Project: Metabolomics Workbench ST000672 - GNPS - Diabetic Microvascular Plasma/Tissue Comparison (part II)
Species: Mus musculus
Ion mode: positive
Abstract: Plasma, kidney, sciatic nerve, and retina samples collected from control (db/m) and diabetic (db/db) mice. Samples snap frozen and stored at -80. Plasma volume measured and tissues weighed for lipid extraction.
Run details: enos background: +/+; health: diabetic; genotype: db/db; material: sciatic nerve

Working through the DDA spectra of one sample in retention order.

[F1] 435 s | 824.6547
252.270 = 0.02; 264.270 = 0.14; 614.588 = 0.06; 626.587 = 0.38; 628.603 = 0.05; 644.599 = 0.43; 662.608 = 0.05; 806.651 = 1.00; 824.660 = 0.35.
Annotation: Fragments: 806.651 C48H88NO8+, 644.599 C42H78NO3+, 626.587 C42H76NO2+. Likely formula C48H89NO9 ([M+H]+, ion C48H90NO9+). Likely class: Sphingolipids.

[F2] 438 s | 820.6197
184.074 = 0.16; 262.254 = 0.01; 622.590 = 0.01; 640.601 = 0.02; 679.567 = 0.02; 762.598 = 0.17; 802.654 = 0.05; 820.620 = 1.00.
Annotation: Peaks explained: 262.254 C18H32N+, 184.074 C5H15NO4P+. Lipid: PC O-40:6 (C48H86NO7P, [M+H]+).

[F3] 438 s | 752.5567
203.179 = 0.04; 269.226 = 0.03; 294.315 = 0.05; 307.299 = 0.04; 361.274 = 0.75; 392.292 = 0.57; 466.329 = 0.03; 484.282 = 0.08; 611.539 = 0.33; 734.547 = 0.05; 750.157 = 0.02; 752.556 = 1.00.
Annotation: Main product ions: 611.539 C41H71O3+, 392.292 C20H43NO4P+, 361.274 C23H37O3+. Lipid PE O-38:5 (C43H78NO7P, [M+H]+); chains and positions are not fixed.

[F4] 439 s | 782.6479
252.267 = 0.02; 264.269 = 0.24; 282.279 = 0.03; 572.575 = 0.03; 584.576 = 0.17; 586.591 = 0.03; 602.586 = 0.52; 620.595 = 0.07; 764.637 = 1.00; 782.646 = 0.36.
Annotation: Fragment formulas: 764.637 C46H86NO7+, 602.586 C40H76NO2+. Likely formula C46H87NO8 ([M+H]+, ion C46H88NO8+). Likely class: Sphingolipids.

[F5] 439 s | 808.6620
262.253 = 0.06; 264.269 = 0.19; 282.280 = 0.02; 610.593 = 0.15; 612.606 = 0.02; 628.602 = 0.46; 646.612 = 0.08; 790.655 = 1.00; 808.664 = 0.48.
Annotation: Fragments: 790.655 C48H88NO7+, 628.602 C42H78NO2+, 264.269 C18H34N+. Likely formula C48H89NO8 ([M+H]+, ion C48H90NO8+). Likely class: Sphingolipids.

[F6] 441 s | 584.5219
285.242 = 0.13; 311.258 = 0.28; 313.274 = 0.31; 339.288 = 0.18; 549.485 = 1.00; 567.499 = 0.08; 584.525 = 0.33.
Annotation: Fragments: 313.274 C19H37O3+, 311.258 C19H35O3+. Fragments are those of a diacylglycerol. Mass fits DG 32:1, C35H66O5, as [M+NH4]+. Only the total of carbons and double bonds is known.

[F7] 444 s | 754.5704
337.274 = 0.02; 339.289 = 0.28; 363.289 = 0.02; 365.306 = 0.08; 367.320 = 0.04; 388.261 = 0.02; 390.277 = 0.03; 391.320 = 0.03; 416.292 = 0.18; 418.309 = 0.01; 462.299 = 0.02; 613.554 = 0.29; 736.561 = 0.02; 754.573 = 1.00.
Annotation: Main product ions: 613.554 C41H73O3+, 416.292 C22H43NO4P+, 390.277 C20H41NO4P+, 367.320 C23H43O3+, 365.306 C23H41O3+, 339.289 C21H39O3+. Lipid PE O-38:4 (C43H80NO7P, [M+H]+); chains and positions are not fixed.

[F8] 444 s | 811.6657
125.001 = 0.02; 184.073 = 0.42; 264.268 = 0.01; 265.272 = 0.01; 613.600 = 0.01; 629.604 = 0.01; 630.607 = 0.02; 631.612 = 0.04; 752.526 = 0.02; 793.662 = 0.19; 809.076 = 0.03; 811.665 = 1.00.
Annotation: Fragments: 793.662 C47H90N2O5P+, 631.612 C41H79N2O2+, 184.073 C5H15NO4P+, 125.001 C2H6O4P+. Fragments are those of a sphingomyelin. Mass fits SM 42:3;O2, C47H91N2O6P, as [M+H]+.

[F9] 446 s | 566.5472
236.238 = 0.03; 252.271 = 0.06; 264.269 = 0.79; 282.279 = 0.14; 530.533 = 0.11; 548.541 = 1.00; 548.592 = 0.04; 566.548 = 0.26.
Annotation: Assigned ions: 548.541 C36H70NO2+, 530.533 C36H68NO+, 282.279 C18H36NO+, 264.269 C18H34N+. ceramide; Cer 18:1;O2/18:0; C36H71NO3; [M+H]+. Double-bond positions are not determined.

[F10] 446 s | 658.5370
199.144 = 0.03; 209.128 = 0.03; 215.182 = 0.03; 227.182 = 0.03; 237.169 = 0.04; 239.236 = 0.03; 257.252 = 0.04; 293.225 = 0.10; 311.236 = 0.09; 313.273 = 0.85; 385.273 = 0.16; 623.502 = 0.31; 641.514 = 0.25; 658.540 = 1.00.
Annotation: Assigned ions: 623.502 C41H67O4+, 313.273 C19H37O3+. Fragments are those of a diacylglycerol. Mass fits DG 16:0_22:6, C41H68O5, as [M+NH4]+.

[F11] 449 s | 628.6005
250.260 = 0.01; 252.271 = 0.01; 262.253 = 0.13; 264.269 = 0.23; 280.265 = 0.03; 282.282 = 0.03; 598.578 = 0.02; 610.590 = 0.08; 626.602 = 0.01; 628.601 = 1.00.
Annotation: The ion is C42H78NO2+. Likely class: Sphingolipids.

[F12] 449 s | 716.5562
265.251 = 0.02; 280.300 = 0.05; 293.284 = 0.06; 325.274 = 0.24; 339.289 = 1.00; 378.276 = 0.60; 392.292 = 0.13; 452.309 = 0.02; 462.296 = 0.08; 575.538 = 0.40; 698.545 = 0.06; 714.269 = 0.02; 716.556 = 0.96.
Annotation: Fragment formulas: 575.538 C38H71O3+, 378.276 C19H41NO4P+, 339.289 C21H39O3+. Likely formula C40H78NO7P ([M+H]+, ion C40H79NO7P+). Likely class: Glycerophospholipids.

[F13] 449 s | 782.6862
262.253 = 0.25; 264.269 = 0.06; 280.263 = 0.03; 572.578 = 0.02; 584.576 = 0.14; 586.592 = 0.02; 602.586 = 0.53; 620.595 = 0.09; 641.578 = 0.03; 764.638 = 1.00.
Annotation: Not annotated.

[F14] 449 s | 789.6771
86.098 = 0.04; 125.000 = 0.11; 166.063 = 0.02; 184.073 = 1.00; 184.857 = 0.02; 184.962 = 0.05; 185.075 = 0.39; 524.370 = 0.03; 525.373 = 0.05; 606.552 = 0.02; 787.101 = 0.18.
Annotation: Unknown.

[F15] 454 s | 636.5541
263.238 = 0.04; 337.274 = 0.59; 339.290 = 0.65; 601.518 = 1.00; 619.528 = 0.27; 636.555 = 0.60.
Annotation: Assigned ions: 601.518 C39H69O4+, 339.290 C21H39O3+, 337.274 C21H37O3+. Fragments are those of a diacylglycerol. Mass fits DG 18:1_18:2, C39H70O5, as [M+NH4]+.

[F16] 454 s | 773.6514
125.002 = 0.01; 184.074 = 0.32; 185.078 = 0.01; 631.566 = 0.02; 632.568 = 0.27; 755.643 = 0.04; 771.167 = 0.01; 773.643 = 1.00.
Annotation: Lipid: SM 39:1;O2 (C44H89N2O6P, [M+H]+).

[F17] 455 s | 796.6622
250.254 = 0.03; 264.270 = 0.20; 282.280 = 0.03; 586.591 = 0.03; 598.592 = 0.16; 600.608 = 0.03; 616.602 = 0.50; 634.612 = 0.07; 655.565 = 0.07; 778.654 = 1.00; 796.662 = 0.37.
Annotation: Fragments: 778.654 C47H88NO7+, 616.602 C41H78NO2+, 598.592 C41H76NO+, 264.270 C18H34N+. Likely formula C47H89NO8 ([M+H]+, ion C47H90NO8+). Likely class: Sphingolipids.

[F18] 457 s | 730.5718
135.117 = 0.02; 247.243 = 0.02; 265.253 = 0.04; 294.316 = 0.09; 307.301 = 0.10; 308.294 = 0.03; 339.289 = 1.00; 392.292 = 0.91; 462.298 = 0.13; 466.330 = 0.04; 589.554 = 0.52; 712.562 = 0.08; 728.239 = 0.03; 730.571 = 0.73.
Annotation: Fragment formulas: 589.554 C39H73O3+, 392.292 C20H43NO4P+, 339.289 C21H39O3+. Likely formula C41H80NO7P ([M+H]+, ion C41H81NO7P+). Likely class: Glycerophospholipids.

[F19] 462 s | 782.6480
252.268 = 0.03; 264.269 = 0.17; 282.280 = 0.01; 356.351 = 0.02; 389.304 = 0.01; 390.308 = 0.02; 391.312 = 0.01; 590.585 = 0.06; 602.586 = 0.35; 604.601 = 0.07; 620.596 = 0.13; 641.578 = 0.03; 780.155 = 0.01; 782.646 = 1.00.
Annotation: HexCer 18:1;O2/22:1, C46H87NO8, [M+H]+; hexosylceramide by its class-specific fragments.

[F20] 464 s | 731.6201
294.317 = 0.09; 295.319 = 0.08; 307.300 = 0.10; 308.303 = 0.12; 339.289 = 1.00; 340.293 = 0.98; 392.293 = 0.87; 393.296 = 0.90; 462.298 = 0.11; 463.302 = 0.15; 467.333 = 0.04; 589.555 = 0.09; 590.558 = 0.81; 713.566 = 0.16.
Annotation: No confident match or formula.

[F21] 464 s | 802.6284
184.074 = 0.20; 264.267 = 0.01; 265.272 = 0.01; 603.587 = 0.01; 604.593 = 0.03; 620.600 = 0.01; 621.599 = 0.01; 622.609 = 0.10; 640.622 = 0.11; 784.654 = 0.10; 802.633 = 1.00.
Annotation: [M+H]+ of PC 37:1, C45H88NO8P (rule-based lipid annotation).

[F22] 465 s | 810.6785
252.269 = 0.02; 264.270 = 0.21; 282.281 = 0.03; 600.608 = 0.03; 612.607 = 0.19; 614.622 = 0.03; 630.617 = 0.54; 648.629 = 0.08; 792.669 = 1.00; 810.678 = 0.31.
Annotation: Peaks explained: 792.669 C48H90NO7+, 630.617 C42H80NO2+, 612.607 C42H78NO+, 264.270 C18H34N+. Likely formula C48H91NO8 ([M+H]+, ion C48H92NO8+). Likely class: Sphingolipids.

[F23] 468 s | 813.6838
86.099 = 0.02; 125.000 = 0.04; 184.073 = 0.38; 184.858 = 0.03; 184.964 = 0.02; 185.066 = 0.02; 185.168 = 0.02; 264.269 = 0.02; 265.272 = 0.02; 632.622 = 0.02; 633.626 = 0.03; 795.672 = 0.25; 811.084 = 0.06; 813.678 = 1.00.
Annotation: Fragments: 795.672 C47H92N2O5P+, 264.269 C18H34N+, 184.073 C5H15NO4P+, 125.000 C2H6O4P+. SM 42:2;O2, C47H93N2O6P, [M+H]+; sphingomyelin by its class-specific fragments.

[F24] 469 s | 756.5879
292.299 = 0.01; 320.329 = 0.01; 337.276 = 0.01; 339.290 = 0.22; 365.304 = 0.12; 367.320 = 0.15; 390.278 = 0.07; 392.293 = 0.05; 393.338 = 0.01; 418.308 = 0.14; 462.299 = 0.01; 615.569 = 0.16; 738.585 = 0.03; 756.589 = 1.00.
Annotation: Likely formula C43H82NO7P ([M+H]+, ion C43H83NO7P+). Likely class: Glycerophospholipids.

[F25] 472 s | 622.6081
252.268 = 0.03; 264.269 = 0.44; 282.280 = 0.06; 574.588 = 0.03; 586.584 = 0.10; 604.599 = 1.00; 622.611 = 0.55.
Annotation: Assigned ions: 282.280 C18H36NO+, 264.269 C18H34N+. Cer 18:1;O2/22:0, C40H79NO3, [M+H]+; ceramide by its class-specific fragments.

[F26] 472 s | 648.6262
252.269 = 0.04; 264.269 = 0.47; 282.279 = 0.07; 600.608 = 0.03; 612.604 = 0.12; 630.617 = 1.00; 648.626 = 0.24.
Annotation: Fragments are those of a ceramide. Mass fits Cer 18:1;O2/24:1, C42H81NO3, as [M+H]+.

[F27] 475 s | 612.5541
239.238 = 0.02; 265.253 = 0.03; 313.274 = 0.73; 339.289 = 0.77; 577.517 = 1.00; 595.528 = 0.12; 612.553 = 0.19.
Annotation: Peaks explained: 595.528 C37H71O5+, 339.289 C21H39O3+, 313.274 C19H37O3+. [M+NH4]+ of DG 16:0_18:1, C37H70O5 (rule-based lipid annotation).

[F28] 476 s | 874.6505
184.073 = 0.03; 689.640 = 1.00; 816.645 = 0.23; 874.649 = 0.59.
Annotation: phosphatidylserine; PS 42:1; C48H92NO10P; [M+H]+.

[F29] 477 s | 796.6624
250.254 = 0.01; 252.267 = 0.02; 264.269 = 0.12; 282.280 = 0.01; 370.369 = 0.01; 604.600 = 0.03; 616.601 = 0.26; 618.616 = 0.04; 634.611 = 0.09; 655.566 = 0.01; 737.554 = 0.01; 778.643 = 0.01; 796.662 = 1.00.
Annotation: Assigned ions: 634.611 C41H80NO3+, 618.616 C41H80NO2+, 616.601 C41H78NO2+, 264.269 C18H34N+. hexosylceramide; HexCer 18:1;O2/23:1; C47H89NO8; [M+H]+. Double-bond positions are not determined.

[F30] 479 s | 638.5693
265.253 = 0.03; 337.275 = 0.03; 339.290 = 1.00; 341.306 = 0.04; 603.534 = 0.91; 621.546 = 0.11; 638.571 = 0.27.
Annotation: Assigned ions: 603.534 C39H71O4+, 339.290 C21H39O3+. DG 18:1_18:1, C39H72O5, [M+NH4]+; diacylglycerol by its class-specific fragments. Chain lengths come from the fragments; sn-positions and double-bond positions are open.

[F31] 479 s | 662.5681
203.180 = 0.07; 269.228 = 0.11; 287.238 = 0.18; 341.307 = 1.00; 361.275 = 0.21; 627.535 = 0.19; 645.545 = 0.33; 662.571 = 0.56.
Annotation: Fragment formulas: 645.545 C41H73O5+, 627.535 C41H71O4+, 361.275 C23H37O3+, 341.307 C21H41O3+, 287.238 C20H31O+, 269.228 C20H29+. Fragments are those of a diacylglycerol. Mass fits DG 18:0_20:4, C41H72O5, as [M+NH4]+.

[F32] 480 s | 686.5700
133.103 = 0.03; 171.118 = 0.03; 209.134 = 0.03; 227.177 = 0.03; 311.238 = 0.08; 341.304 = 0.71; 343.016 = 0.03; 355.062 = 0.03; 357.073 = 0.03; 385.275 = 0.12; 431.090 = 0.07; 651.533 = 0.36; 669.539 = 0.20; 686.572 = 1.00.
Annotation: Peaks explained: 651.533 C43H71O4+, 341.304 C21H41O3+. Lipid: DG 18:0_22:6 (C43H72O5, [M+NH4]+).

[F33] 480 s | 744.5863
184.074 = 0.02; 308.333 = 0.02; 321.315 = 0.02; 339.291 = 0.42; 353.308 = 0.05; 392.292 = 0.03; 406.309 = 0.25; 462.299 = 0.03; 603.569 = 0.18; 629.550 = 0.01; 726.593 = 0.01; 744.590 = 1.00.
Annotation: Fragments: 603.569 C40H75O3+, 339.291 C21H39O3+. Likely formula C42H82NO7P ([M+H]+, ion C42H83NO7P+). Likely class: Glycerophospholipids.
